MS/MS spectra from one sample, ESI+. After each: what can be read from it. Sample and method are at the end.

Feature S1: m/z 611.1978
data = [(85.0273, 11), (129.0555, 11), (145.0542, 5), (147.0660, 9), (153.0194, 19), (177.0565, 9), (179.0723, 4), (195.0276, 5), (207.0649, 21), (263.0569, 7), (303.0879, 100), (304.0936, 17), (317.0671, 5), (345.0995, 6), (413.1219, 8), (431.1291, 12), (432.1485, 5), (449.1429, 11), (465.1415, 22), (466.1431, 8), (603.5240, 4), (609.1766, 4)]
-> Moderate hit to Hesperidin, COc1ccc(C2CC(=O)c3c(O)cc(OC4OC(COC5OC(C)C(O)C(O)C5O)C(O)C(O)C4O)cc3O2)cc1O; C28H34O15 as [M+H]+. The formula is firmer than the structure. Alternative with the same formula: 7-[(2-O-alpha-L-Rhamnopyranosyl-beta-D-glucopyranosyl)oxy]-4',5-dihydroxy-3'-methoxyflavanone (COc1cc(C2CC(=O)c3c(O)cc(OC4OC(CO)C(O)C(O)C4OC4OC(C)C(O)C(O)C4O)cc3O2)ccc1O). It comes off at 2.7 min.
Peak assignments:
  85.0273 C4H5O2+
  129.0555 C6H9O3+
  153.0194 C7H5O4+
  195.0276 C9H7O5+
  263.0569 C13H11O6+
  303.0879 C16H15O6+
  413.1219 C22H21O8+
  449.1429 C22H25O10+
  465.1415 C22H25O11+

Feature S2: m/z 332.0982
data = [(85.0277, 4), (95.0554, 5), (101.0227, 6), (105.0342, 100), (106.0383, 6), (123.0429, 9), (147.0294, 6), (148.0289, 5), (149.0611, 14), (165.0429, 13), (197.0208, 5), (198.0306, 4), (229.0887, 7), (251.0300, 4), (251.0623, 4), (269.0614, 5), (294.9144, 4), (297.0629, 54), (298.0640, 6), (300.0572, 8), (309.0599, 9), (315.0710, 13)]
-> C13H18NO9+; most likely C13H14O9 as [M+NH4]+. No structure assigned. It comes off at 1.1 min.
Chance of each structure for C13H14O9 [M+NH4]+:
  2-benzoyloxy-3,4,5-trihydroxyhexanedioic acid, O=C(OC(C(=O)O)C(O)C(O)C(O)C(=O)O)c1ccccc1: 50%
  O=C(OC(C(O)C(=O)O)C(O)C(O)C(=O)O)c1ccccc1 (in silico): 4%
  none of these: 46%
Peak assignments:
  101.0227 C4H5O3+
  105.0342 C7H5O+
  123.0429 C7H7O2+
  147.0294 C5H7O5+
  297.0629 C13H13O8+ loss of H2O + NH3
  315.0710 C13H15O9+ loss of NH3

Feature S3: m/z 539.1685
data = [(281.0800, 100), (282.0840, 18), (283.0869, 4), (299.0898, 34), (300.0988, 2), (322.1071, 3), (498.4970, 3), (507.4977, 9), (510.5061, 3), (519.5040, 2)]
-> Composition C30H28NaO8+; not identified further. It comes off at 6.1 min.

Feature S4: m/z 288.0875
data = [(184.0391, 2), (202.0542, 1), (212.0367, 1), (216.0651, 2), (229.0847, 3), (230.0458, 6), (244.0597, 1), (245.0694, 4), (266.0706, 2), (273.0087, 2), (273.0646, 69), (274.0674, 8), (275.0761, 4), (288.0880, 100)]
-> C15H14NO5+; most likely C15H13NO5 as [M+H]+. No structure assigned. It comes off at 4.2 min.
Peak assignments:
  229.0847 C14H13O3+ loss of CHNO2
  230.0458 C12H8NO4+ loss of C3H6O
  288.0880 C15H14NO5+ precursor

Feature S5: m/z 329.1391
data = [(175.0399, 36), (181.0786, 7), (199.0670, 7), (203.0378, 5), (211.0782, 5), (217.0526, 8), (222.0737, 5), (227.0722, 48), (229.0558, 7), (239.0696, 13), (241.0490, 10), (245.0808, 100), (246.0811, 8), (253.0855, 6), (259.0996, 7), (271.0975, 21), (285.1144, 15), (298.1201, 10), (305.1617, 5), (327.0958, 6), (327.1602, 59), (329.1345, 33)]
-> Composition C19H21O5+; not identified further. It comes off at 5.9 min.
Peak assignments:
  175.0399 C10H7O3+
  227.0722 C14H11O3+
  239.0696 C15H11O3+ loss of C4H10O2
  241.0490 C14H9O4+ loss of C5H12O
  245.0808 C14H13O4+ loss of C5H8O
  253.0855 C16H13O3+ loss of C3H8O2
  271.0975 C16H15O4+ loss of C3H6O
  285.1144 C17H17O4+ loss of C2H4O
  329.1345 C19H21O5+ precursor

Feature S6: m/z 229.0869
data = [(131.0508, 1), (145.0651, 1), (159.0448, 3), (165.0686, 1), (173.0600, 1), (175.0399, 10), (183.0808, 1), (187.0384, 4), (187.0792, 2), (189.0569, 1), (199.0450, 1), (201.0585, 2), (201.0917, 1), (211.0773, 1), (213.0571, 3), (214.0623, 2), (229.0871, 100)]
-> C14H13O3+; most likely C14H12O3 as [M+H]+. No structure assigned. It comes off at 0.9 min.
Chance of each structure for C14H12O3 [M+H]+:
  Seselin, CC1(C)C=Cc2c(ccc3ccc(=O)oc23)O1: 19%
  Xanthyletin, CC1(C)C=Cc2cc3ccc(=O)oc3cc2O1: 11%
  none of these: 70%
Peak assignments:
  145.0651 C10H9O+ loss of C4H4O2
  159.0448 C10H7O2+ loss of C4H6O
  165.0686 C13H9+ loss of CH2O2 + H2O
  173.0600 C11H9O2+ loss of C3H4O
  175.0399 C10H7O3+ loss of C4H6
  183.0808 C13H11O+ loss of CH2O2
  187.0384 C11H7O3+ loss of C3H6
  201.0917 C13H13O2+ loss of CO
  229.0871 C14H13O3+ precursor

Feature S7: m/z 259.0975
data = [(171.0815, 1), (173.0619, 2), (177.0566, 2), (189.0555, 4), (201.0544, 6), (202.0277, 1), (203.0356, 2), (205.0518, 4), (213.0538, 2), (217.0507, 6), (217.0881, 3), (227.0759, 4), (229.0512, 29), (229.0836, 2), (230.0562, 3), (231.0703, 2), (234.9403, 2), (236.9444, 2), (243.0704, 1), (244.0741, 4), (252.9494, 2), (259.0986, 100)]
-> C15H15O4+; most likely C15H14O4 as [M+H]+. No structure assigned. It comes off at 0.9 min.
Chance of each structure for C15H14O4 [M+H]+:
  5-Methoxyseselin, COc1cc2c(c3oc(=O)ccc13)C=CC(C)(C)O2: 18%
  Alloxanthoxyletin, COc1cc2oc(=O)ccc2c2c1C=CC(C)(C)O2: 10%
  Xanthoxyletin, COc1c2c(cc3oc(=O)ccc13)OC(C)(C)C=C2: 6%
  none of these: 66%
Peak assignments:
  189.0555 C11H9O3+ loss of C4H6O
  201.0544 C12H9O3+ loss of C3H6O
  203.0356 C11H7O4+ loss of C4H8
  213.0538 C13H9O3+ loss of C2H6O
  217.0507 C12H9O4+ loss of C3H6
  229.0512 C13H9O4+ loss of C2H6
  229.0836 C14H13O3+ loss of CH2O
  259.0986 C15H15O4+ precursor

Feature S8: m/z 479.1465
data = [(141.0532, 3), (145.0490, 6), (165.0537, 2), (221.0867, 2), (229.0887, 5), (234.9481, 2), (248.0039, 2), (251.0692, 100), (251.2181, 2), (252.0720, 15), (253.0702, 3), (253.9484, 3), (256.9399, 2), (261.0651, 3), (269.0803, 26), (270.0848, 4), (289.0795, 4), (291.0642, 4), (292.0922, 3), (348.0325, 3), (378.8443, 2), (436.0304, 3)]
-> Composition C28H24NaO6+; not identified further. Class: Coumarins and derivatives. It comes off at 0.5 min.
Peak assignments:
  145.0490 C6H9O4+

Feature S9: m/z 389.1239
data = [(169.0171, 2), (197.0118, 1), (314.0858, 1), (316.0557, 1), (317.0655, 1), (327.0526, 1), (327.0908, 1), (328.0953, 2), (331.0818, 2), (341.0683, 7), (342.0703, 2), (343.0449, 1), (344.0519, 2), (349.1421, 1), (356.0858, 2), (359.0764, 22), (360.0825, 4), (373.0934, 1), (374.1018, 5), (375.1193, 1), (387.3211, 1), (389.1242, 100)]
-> Tentative: 5-Demethylnobiletin (C20H20O8, [M+H]+), COc1ccc(-c2cc(=O)c3c(O)c(OC)c(OC)c(OC)c3o2)cc1OC, or a close isomer. It comes off at 6.0 min.
Peak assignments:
  331.0818 C17H15O7+ loss of C3H6O
  341.0683 C18H13O7+ loss of C2H8O
  359.0764 C18H15O8+ loss of C2H6
  373.0934 C19H17O8+ loss of CH4
  389.1242 C20H21O8+ precursor

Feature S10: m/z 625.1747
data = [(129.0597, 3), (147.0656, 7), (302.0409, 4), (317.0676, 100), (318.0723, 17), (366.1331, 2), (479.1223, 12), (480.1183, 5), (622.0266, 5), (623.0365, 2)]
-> [M+H]+, C28H32O16, COc1cc(-c2oc3cc(O)cc(O)c3c(=O)c2OC2OC(COC3OC(C)C(O)C(O)C3O)C(O)C(O)C2O)ccc1O, isorhamnetin-3-O-rutinoside [level 2] Isomers are not excluded. It comes off at 2.7 min.
Peak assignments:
  147.0656 C6H11O4+
  317.0676 C16H13O7+
  479.1223 C22H23O12+

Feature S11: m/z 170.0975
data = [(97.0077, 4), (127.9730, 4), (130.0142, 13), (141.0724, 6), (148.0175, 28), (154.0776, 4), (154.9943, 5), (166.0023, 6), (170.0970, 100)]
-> No annotation. It comes off at 6.2 min.

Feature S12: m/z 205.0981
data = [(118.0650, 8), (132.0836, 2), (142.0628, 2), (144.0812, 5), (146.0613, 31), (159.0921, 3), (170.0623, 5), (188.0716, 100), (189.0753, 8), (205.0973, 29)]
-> Level 2: Tryptophan | C11H12N2O2 | [M+H]+ | NC(Cc1c[nH]c2ccccc12)C(=O)O Alternative with the same formula: O=C(O)CNCc1c[nH]c2ccccc12. It comes off at 1.3 min.
Peak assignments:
  118.0650 C8H8N+ loss of C3H5NO2
  144.0812 C10H10N+ loss of CH3NO2
  146.0613 C9H8NO+ loss of C2H5NO
  159.0921 C10H11N2+ loss of CH2O2
  188.0716 C11H10NO2+ loss of NH3
  205.0973 C11H13N2O2+ precursor

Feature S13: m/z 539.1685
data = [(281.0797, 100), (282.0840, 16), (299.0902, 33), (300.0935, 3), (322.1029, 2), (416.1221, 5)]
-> Composition C30H28NaO8+; not identified further. It comes off at 5.8 min.

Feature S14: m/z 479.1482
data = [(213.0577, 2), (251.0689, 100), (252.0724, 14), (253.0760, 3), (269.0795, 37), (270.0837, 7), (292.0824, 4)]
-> Composition C28H24NaO6+; not identified further. It comes off at 1.0 min.

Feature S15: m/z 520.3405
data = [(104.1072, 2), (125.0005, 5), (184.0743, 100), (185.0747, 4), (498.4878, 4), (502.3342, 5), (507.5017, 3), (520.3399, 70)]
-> [M+H]+ of LPC 18:2, C26H50NO7P (rule-based lipid annotation). The chain is known only by its carbons and double bonds. It comes off at 6.8 min.
Peak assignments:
  125.0005 C2H6O4P+
  520.3399 C26H51NO7P+ precursor

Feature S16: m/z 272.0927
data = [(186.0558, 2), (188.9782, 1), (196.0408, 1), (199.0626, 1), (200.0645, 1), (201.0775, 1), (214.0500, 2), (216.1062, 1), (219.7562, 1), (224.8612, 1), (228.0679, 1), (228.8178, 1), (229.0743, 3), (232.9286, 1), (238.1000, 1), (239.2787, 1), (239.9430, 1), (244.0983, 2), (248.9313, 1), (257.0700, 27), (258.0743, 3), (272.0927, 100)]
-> C15H14NO4+; most likely C15H13NO4 as [M+H]+. No structure assigned. It comes off at 5.0 min.
Peak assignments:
  186.0558 C11H8NO2+ loss of C4H6O2
  214.0500 C12H8NO3+ loss of C3H6O
  244.0983 C14H14NO3+ loss of CO
  272.0927 C15H14NO4+ precursor

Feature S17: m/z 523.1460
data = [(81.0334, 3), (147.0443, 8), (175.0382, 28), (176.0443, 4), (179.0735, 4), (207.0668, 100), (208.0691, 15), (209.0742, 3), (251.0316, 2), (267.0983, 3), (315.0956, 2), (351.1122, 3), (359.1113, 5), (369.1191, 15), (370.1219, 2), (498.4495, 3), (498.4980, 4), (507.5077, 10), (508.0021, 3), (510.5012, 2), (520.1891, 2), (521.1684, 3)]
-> C24H27O13+; most likely C24H26O13 as [M+H]+. No structure assigned. It comes off at 3.0 min.
Peak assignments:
  147.0443 C9H7O2+
  175.0382 C10H7O3+
  207.0668 C11H11O4+
  359.1113 C19H19O7+
  369.1191 C17H21O9+

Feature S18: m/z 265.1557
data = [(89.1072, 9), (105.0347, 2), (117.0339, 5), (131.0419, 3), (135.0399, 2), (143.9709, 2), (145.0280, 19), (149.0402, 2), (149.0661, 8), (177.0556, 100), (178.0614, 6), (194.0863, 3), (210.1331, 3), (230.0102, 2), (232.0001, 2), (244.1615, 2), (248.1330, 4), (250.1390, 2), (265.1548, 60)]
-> C14H20N2O3, seen as [M+H]+; assigned to Feruloylputrescine, COc1cc(C=CC(=O)NCCCCN)ccc1O. Class: Cinnamic acids and derivatives. It comes off at 1.4 min.
Chance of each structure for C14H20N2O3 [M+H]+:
  Feruloylputrescine, COc1cc(C=CC(=O)NCCCCN)ccc1O: 95%
  none of these: 5%
Peak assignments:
  89.1072 C4H13N2+
  117.0339 C8H5O+
  145.0280 C9H5O2+
  177.0556 C10H9O3+ feruloyl acylium
  265.1548 C14H21N2O3+ precursor

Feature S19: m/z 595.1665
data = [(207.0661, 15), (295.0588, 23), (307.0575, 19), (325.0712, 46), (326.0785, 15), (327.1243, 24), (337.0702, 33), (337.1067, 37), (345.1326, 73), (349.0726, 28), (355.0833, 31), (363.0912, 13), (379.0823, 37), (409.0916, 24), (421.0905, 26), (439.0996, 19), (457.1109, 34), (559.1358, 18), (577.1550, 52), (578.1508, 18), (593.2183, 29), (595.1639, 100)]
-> Composition C27H31O15+; not identified further. It comes off at 1.9 min.
Peak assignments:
  207.0661 C11H11O4+
  295.0588 C17H11O5+
  307.0575 C18H11O5+
  325.0712 C18H13O6+
  327.1243 C19H19O5+
  337.0702 C19H13O6+
  337.1067 C20H17O5+
  345.1326 C19H21O6+
  355.0833 C19H15O7+
  363.0912 C14H19O11+
  457.1109 C23H21O10+
  577.1550 C27H29O14+ loss of H2O
  595.1639 C27H31O15+ precursor

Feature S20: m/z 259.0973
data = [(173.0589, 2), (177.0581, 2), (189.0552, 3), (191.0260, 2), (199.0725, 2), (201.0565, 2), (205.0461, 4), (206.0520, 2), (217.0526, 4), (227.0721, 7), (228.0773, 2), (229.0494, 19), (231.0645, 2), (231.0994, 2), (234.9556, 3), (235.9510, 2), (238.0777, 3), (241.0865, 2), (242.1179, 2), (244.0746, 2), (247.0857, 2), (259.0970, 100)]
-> Composition C15H15O4+; not identified further. It comes off at 2.0 min.
Chance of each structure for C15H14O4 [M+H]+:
  5-Methoxyseselin, COc1cc2c(c3oc(=O)ccc13)C=CC(C)(C)O2: 10%
  Alloxanthoxyletin, COc1cc2oc(=O)ccc2c2c1C=CC(C)(C)O2: 5%
  4-methoxy-8,8-dimethylpyrano[2,3-f]chromen-2-one, COc1cc(=O)oc2c3c(ccc12)OC(C)(C)C=C3: 4%
  3-methoxy-8,8-dimethylpyrano[2,3-f]chromen-2-one, COc1cc2ccc3c(c2oc1=O)C=CC(C)(C)O3: 4%
  Xanthoxyletin, COc1c2c(cc3oc(=O)ccc13)OC(C)(C)C=C2: 4%
  none of these: 73%
Peak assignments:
  173.0589 C11H9O2+ loss of C4H6O2
  189.0552 C11H9O3+ loss of C4H6O
  227.0721 C14H11O3+ loss of CH4O
  229.0494 C13H9O4+ loss of C2H6
  231.0645 C13H11O4+ loss of C2H4
  231.0994 C14H15O3+ loss of CO
  241.0865 C15H13O3+ loss of H2O
  259.0970 C15H15O4+ precursor

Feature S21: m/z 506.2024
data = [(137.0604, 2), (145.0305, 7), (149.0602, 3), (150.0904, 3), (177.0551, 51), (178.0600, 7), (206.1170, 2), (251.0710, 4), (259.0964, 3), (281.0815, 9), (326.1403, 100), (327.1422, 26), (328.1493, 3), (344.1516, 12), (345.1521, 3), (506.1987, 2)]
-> C25H32NO10+; most likely C25H31NO10 as [M+H]+. No structure assigned. It comes off at 2.4 min.
Peak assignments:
  177.0551 C10H9O3+
  281.0815 C17H13O4+
  326.1403 C19H20NO4+
  344.1516 C19H22NO5+
  506.1987 C25H32NO10+ precursor

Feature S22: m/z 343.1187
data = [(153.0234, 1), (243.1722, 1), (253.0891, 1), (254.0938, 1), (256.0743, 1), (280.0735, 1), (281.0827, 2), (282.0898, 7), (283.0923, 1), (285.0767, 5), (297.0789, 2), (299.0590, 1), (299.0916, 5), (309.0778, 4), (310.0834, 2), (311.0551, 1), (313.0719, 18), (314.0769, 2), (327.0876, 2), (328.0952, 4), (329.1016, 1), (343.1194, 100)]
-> Level 2: Scutellarein tetramethyl ether | C19H18O6 | [M+H]+ | COc1ccc(-c2cc(=O)c3c(OC)c(OC)c(OC)cc3o2)cc1 Isomers are not excluded. It comes off at 5.3 min.
Peak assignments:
  281.0827 C17H13O4+ loss of C2H6O2
  285.0767 C16H13O5+ loss of C3H6O
  299.0916 C17H15O5+ loss of C2H4O
  309.0778 C18H13O5+ loss of CH6O
  313.0719 C17H13O6+ loss of C2H6
  327.0876 C18H15O6+ loss of CH4
  343.1194 C19H19O6+ precursor

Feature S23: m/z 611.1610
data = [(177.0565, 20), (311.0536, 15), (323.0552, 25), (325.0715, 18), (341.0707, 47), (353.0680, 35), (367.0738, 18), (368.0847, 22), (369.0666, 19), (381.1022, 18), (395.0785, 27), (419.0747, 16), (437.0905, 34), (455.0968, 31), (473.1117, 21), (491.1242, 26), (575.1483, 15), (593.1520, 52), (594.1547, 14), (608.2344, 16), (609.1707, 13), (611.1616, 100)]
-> Composition C27H31O16+; not identified further. It comes off at 1.7 min.
Peak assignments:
  311.0536 C17H11O6+
  323.0552 C18H11O6+
  325.0715 C18H13O6+
  341.0707 C11H17O12+
  367.0738 C9H19O15+
  369.0666 C12H17O13+
  381.1022 C14H21O12+
  395.0785 C14H19O13+
  437.0905 C16H21O14+
  593.1520 C27H29O15+ loss of H2O
  611.1616 C27H31O16+ precursor

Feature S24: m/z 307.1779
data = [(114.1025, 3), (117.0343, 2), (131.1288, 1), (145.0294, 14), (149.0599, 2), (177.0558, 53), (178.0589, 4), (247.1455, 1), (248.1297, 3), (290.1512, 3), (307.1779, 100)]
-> [M+H]+ of Feruloyl agmatine (C15H22N4O3); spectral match. COc1cc(C=CC(=O)NCCCCN=C(N)N)ccc1O. It comes off at 1.8 min.
Peak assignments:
  114.1025 C5H12N3+
  117.0343 C8H5O+
  131.1288 C5H15N4+
  145.0294 C9H5O2+
  149.0599 C9H9O2+
  177.0558 C10H9O3+ feruloyl acylium
  247.1455 C14H19N2O2+ loss of CH4N2O
  248.1297 C14H18NO3+ loss of CH5N3
  290.1512 C15H20N3O3+ loss of NH3
  307.1779 C15H23N4O3+ precursor

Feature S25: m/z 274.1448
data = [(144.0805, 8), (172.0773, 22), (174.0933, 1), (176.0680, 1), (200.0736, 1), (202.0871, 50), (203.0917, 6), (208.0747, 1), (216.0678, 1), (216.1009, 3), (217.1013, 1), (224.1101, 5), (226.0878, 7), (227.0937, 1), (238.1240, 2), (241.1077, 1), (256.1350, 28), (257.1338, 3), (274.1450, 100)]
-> C16H20NO3+; most likely C16H19NO3 as [M+H]+. No structure assigned. Class: Quinolines and derivatives. It comes off at 1.9 min.
Chance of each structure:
  COc1c(CC2OC2(C)C)c(=O)n(C)c2ccccc12 as [M+H]+: 14%
  Edulinine, COc1c(CC(O)C(C)(C)O)c(=O)n(C)c2ccccc12 as [M+H-H2O]+: 11%
  Orijanone, COc1c(CC(=O)C(C)C)c(=O)n(C)c2ccccc12 as [M+H]+: 11%
  COc1c2c(nc3c(C)cccc13)OC(C(C)(C)O)C2 as [M+H]+ (in silico): 6%
  none of these: 58%
Peak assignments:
  144.0805 C10H10N+
  202.0871 C12H12NO2+ loss of C4H8O
  216.1009 C13H14NO2+ loss of C3H6O
  226.0878 C14H12NO2+ loss of C2H8O
  256.1350 C16H18NO2+ loss of H2O
  274.1450 C16H20NO3+ precursor

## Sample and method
Organism or sample type: Citrus sinensis
Mass spectrometer: maXis 4G
Preparation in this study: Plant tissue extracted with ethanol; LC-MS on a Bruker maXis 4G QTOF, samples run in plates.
Strain: Hamlin
Genotype: rootstock: Swingle
Health: Survivor
Hlb disease rating: 1.5
Material: Budwood
Title: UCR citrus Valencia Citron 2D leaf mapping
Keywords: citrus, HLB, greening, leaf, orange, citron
